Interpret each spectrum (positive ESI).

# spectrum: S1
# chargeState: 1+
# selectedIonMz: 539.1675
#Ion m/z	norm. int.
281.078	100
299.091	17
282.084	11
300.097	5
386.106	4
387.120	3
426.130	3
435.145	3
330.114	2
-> Ion formula C30H28NaO8+; adduct and structure open. tR 7.1 min.
Annotated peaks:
281.078 C15H14NaO4+
299.091 C17H15O5+

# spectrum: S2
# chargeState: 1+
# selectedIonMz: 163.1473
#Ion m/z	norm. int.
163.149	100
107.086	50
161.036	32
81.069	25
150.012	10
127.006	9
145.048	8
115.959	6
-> Ion formula C12H19+; adduct and structure open. tR 7.3 min.
Annotated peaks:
81.069 C6H9+
107.086 C8H11+
163.149 C12H19+ (precursor)

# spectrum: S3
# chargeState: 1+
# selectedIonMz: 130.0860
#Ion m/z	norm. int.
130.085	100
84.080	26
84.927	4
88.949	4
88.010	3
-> C6H12NO2+; most likely C6H11NO2 as [M+H]+. No structure assigned. tR 7.4 min.
Annotated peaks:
84.080 C5H10N+
130.085 C6H12NO2+ (precursor)

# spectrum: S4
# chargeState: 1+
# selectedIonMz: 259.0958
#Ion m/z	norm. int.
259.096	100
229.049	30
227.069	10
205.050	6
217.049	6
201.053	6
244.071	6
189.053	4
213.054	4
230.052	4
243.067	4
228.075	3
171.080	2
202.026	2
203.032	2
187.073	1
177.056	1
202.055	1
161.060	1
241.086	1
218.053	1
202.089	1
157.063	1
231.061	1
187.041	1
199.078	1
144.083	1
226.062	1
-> C15H15O4+; most likely C15H14O4 as [M+H]+. No structure assigned. Likely class: Coumarins and derivatives. tR 7.4 min.
Structure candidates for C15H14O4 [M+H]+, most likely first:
0.24 Xanthoxyletin, COc1c2c(cc3oc(=O)ccc13)OC(C)(C)C=C2
0.07 5-Methoxyseselin, COc1cc2c(c3oc(=O)ccc13)C=CC(C)(C)O2
0.69 something else
Annotated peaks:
161.060 C10H9O2+
171.080 C12H11O+
205.050 C11H9O4+
213.054 C13H9O3+
217.049 C12H9O4+
227.069 C14H11O3+
229.049 C13H9O4+
241.086 C15H13O3+
259.096 C15H15O4+ (precursor)

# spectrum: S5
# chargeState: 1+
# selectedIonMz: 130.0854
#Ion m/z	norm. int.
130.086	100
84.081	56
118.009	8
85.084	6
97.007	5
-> Ion formula C6H12NO2+; adduct and structure open. tR 7.6 min.
Annotated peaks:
84.081 C5H10N+
130.086 C6H12NO2+ (precursor)

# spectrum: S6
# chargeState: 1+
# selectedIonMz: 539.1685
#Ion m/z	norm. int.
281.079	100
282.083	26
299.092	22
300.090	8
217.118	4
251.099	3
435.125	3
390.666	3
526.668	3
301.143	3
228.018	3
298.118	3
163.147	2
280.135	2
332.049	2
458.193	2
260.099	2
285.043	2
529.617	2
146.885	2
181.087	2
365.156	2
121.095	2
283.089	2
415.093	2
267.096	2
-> Ion formula C30H28NaO8+; adduct and structure open. tR 7.6 min.
Annotated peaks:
281.079 C15H14NaO4+
299.092 C17H15O5+

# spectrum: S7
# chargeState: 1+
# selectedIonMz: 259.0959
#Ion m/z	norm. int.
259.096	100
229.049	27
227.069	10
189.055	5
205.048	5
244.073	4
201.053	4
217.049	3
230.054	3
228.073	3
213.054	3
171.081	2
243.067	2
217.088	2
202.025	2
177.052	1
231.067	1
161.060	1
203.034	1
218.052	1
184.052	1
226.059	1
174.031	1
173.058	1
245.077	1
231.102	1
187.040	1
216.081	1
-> Ion formula C15H15O4+; adduct and structure open. Likely class: Coumarins and derivatives. tR 8.0 min.
Annotated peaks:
161.060 C10H9O2+
171.081 C12H11O+
189.055 C11H9O3+
201.053 C12H9O3+
203.034 C11H7O4+
213.054 C13H9O3+
217.049 C12H9O4+
227.069 C14H11O3+
229.049 C13H9O4+
244.073 C14H12O4+•
259.096 C15H15O4+ (precursor)

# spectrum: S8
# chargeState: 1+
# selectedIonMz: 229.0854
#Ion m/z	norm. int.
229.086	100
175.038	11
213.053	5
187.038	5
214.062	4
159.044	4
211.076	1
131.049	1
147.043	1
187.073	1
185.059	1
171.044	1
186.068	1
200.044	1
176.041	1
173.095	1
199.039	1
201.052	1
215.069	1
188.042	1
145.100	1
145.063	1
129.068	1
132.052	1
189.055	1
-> C14H13O3+; most likely C14H12O3 as [M+H]+. No structure assigned. tR 8.0 min.
Structure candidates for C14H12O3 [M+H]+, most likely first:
0.19 Seselin, CC1(C)C=Cc2c(ccc3ccc(=O)oc23)O1
0.11 Xanthyletin, CC1(C)C=Cc2cc3ccc(=O)oc3cc2O1
0.70 something else
Annotated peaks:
131.049 C9H7O+
147.043 C9H7O2+
159.044 C10H7O2+
171.044 C11H7O2+
173.095 C12H13O+
175.038 C10H7O3+
185.059 C12H9O2+
187.038 C11H7O3+
189.055 C11H9O3+
199.039 C12H7O3+
211.076 C14H11O2+
214.062 C13H10O3+•
229.086 C14H13O3+ (precursor)

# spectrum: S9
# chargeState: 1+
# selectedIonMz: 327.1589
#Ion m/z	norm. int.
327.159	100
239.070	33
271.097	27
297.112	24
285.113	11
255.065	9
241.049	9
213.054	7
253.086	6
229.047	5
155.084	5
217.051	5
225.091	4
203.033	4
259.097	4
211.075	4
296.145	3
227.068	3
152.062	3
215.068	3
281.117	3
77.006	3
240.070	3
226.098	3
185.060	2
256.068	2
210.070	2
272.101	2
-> C20H23O4+; most likely C20H22O4 as [M+H]+. No structure assigned. tR 8.0 min.
Structure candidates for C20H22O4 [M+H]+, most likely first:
0.29 Dentatin, C=CC(C)(C)c1c2c(c(OC)c3ccc(=O)oc13)C=CC(C)(C)O2
0.17 C=CC(C)(C)c1c(OC)c2c(c3ccc(=O)oc13)OC(C)(C)C=C2
0.54 something else
Annotated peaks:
155.084 C12H11+
185.060 C12H9O2+
203.033 C11H7O4+
211.075 C14H11O2+
213.054 C13H9O3+
225.091 C15H13O2+
239.070 C15H11O3+
241.049 C14H9O4+
253.086 C16H13O3+
255.065 C15H11O4+
259.097 C15H15O4+
271.097 C16H15O4+
281.117 C18H17O3+
285.113 C17H17O4+
297.112 C18H17O4+
327.159 C20H23O4+ (precursor)

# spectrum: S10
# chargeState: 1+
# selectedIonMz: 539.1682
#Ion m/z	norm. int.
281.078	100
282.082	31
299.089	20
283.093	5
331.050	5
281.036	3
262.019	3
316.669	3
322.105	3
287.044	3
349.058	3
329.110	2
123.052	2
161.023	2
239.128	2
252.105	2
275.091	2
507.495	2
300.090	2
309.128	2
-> Ion formula C30H28NaO8+; adduct and structure open. tR 8.2 min.
Annotated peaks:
281.078 C15H14NaO4+
283.093 C15H16NaO4+
299.089 C15H16NaO5+

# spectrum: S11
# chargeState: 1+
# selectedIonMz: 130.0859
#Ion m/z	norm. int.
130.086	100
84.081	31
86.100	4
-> C6H12NO2+; most likely C6H11NO2 as [M+H]+. No structure assigned. Likely class: Carboxylic acids and derivatives. tR 8.3 min.
Structure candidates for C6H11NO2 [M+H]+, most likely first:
0.19 Pipecolic acid, O=C(O)C1CCCCN1
0.05 N-Methyl-L-proline, CN1CCCC1C(=O)O
0.03 cycloleucine, NC1(C(=O)O)CCCC1
0.73 something else
Annotated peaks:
84.081 C5H10N+
130.086 C6H12NO2+ (precursor)

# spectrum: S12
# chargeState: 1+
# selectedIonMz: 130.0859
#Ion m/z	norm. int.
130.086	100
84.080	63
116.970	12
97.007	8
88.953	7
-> C6H12NO2+; most likely C6H11NO2 as [M+H]+. No structure assigned. Likely class: Carboxylic acids and derivatives. tR 8.5 min.
Structure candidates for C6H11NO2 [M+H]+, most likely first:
0.26 cycloleucine, NC1(C(=O)O)CCCC1
0.74 something else
Annotated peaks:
84.080 C5H10N+
130.086 C6H12NO2+ (precursor)

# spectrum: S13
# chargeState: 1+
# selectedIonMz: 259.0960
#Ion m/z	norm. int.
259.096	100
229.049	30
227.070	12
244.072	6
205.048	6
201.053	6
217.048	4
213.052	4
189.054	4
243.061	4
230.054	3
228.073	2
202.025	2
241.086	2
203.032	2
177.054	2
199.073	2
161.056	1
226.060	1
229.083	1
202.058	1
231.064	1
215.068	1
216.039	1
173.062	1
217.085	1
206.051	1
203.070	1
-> C15H15O4+; most likely C15H14O4 as [M+H]+. No structure assigned. Likely class: Coumarins and derivatives. tR 8.6 min.
Structure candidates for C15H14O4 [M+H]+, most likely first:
0.24 Xanthoxyletin, COc1c2c(cc3oc(=O)ccc13)OC(C)(C)C=C2
0.07 5-Methoxyseselin, COc1cc2c(c3oc(=O)ccc13)C=CC(C)(C)O2
0.69 something else
Annotated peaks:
177.054 C10H9O3+
189.054 C11H9O3+
205.048 C11H9O4+
227.070 C14H11O3+
229.049 C13H9O4+
241.086 C15H13O3+
244.072 C14H12O4+•
259.096 C15H15O4+ (precursor)

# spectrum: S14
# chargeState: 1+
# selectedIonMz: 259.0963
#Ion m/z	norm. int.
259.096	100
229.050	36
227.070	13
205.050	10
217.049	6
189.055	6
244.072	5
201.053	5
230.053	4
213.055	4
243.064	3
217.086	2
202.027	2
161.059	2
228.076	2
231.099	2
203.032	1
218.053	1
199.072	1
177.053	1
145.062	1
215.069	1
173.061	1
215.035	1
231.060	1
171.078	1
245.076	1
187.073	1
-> Ion formula C15H15O4+; adduct and structure open. Likely class: Coumarins and derivatives. tR 8.6 min.
Annotated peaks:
161.059 C10H9O2+
189.055 C11H9O3+
205.050 C11H9O4+
213.055 C13H9O3+
217.049 C12H9O4+
217.086 C13H13O3+
227.070 C14H11O3+
229.050 C13H9O4+
243.064 C14H11O4+
244.072 C14H12O4+•
259.096 C15H15O4+ (precursor)

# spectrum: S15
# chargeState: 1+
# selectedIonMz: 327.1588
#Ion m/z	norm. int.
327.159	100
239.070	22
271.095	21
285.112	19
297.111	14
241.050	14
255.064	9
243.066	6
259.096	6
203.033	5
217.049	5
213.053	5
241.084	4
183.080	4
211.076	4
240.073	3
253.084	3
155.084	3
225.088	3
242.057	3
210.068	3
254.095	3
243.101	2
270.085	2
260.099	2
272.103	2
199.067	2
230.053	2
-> Ion formula C20H23O4+; adduct and structure open. tR 8.6 min.
Annotated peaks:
183.080 C13H11O+
203.033 C11H7O4+
210.068 C14H10O2+•
211.076 C14H11O2+
217.049 C12H9O4+
239.070 C15H11O3+
241.050 C14H9O4+
242.057 C14H10O4+•
243.066 C14H11O4+
243.101 C15H15O3+
255.064 C15H11O4+
259.096 C15H15O4+
271.095 C16H15O4+
285.112 C17H17O4+
297.111 C18H17O4+
327.159 C20H23O4+ (precursor)

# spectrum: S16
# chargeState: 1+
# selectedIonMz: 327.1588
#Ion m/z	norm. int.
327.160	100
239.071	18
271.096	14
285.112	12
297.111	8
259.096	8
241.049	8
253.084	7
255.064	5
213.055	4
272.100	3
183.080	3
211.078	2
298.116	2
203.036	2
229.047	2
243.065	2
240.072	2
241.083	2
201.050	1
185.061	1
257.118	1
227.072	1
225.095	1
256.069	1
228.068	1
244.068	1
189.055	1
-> C20H23O4+; most likely C20H22O4 as [M+H]+. No structure assigned. tR 8.6 min.
Structure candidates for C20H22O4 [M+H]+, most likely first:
0.29 Dentatin, C=CC(C)(C)c1c2c(c(OC)c3ccc(=O)oc13)C=CC(C)(C)O2
0.17 C=CC(C)(C)c1c(OC)c2c(c3ccc(=O)oc13)OC(C)(C)C=C2
0.54 something else
Annotated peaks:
183.080 C13H11O+
189.055 C11H9O3+
213.055 C13H9O3+
239.071 C15H11O3+
241.049 C14H9O4+
243.065 C14H11O4+
255.064 C15H11O4+
257.118 C16H17O3+
259.096 C15H15O4+
271.096 C16H15O4+
285.112 C17H17O4+
297.111 C18H17O4+
327.160 C20H23O4+ (precursor)

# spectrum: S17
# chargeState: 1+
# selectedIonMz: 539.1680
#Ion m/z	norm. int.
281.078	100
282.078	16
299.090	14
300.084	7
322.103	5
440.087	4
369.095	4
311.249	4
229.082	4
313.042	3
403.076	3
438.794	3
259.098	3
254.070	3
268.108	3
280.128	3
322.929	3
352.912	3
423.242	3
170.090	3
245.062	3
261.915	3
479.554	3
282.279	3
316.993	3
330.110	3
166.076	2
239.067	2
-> Ion formula C30H28NaO8+; adduct and structure open. tR 8.8 min.
Annotated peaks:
281.078 C15H14NaO4+

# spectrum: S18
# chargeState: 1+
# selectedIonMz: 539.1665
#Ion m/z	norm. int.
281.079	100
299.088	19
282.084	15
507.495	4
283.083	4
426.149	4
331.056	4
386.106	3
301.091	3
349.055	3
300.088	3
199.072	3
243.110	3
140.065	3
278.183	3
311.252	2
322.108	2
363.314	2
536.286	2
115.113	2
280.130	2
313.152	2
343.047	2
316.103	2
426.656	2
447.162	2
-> Ion formula C30H28NaO8+; adduct and structure open. tR 8.8 min.
Annotated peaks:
281.079 C15H14NaO4+
299.088 C15H16NaO5+

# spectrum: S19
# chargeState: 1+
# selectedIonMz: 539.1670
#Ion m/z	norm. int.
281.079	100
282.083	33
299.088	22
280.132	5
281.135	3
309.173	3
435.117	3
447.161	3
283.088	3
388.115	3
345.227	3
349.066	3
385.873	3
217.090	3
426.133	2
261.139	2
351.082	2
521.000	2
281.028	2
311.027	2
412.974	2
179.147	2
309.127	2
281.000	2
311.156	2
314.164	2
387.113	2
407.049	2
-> Ion formula C30H28NaO8+; adduct and structure open. tR 8.8 min.
Annotated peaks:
281.079 C15H14NaO4+
299.088 C15H16NaO5+

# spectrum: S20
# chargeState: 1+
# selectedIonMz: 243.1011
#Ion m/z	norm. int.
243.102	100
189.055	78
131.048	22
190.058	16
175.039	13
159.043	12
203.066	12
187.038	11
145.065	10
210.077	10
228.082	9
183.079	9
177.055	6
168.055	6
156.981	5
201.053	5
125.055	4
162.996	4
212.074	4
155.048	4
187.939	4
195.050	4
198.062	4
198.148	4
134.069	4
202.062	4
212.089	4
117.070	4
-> Ion formula C15H15O3+; adduct and structure open. Likely class: Coumarins and derivatives. tR 8.8 min.
Structure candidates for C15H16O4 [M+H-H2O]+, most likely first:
0.13 Micromarin F, COc1ccc2ccc(=O)oc2c1CC=C(C)CO
0.09 Auraptenol, C=C(C)C(O)Cc1c(OC)ccc2ccc(=O)oc12
0.78 something else
Annotated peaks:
117.070 C9H9+
145.065 C10H9O+
159.043 C10H7O2+
175.039 C10H7O3+
177.055 C10H9O3+
187.038 C11H7O3+
189.055 C11H9O3+
201.053 C12H9O3+
243.102 C15H15O3+ (precursor)

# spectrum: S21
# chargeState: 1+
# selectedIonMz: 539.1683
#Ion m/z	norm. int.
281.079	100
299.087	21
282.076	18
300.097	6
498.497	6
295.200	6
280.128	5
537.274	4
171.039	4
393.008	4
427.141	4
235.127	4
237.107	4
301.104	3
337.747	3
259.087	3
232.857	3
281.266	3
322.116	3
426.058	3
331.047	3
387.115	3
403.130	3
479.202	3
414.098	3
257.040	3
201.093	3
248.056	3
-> Ion formula C30H28NaO8+; adduct and structure open. tR 8.8 min.
Annotated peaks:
281.079 C15H14NaO4+

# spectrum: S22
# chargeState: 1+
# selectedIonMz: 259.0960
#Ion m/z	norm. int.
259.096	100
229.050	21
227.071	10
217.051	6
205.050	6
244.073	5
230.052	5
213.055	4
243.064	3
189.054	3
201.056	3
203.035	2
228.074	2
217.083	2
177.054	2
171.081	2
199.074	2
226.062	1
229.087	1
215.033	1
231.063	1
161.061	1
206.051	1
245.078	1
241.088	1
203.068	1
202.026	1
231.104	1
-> Ion formula C15H15O4+; adduct and structure open. Likely class: Coumarins and derivatives. tR 9.1 min.
Annotated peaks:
171.081 C12H11O+
177.054 C10H9O3+
189.054 C11H9O3+
203.035 C11H7O4+
205.050 C11H9O4+
213.055 C13H9O3+
215.033 C12H7O4+
227.071 C14H11O3+
229.050 C13H9O4+
229.087 C14H13O3+
243.064 C14H11O4+
244.073 C14H12O4+•
259.096 C15H15O4+ (precursor)

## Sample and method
Mass spectrometer: maXis 4G
Study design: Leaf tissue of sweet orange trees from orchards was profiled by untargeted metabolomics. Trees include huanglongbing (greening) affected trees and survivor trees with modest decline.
Sample metadata: run type: blank; method: maXis 4G LC-MS
Study: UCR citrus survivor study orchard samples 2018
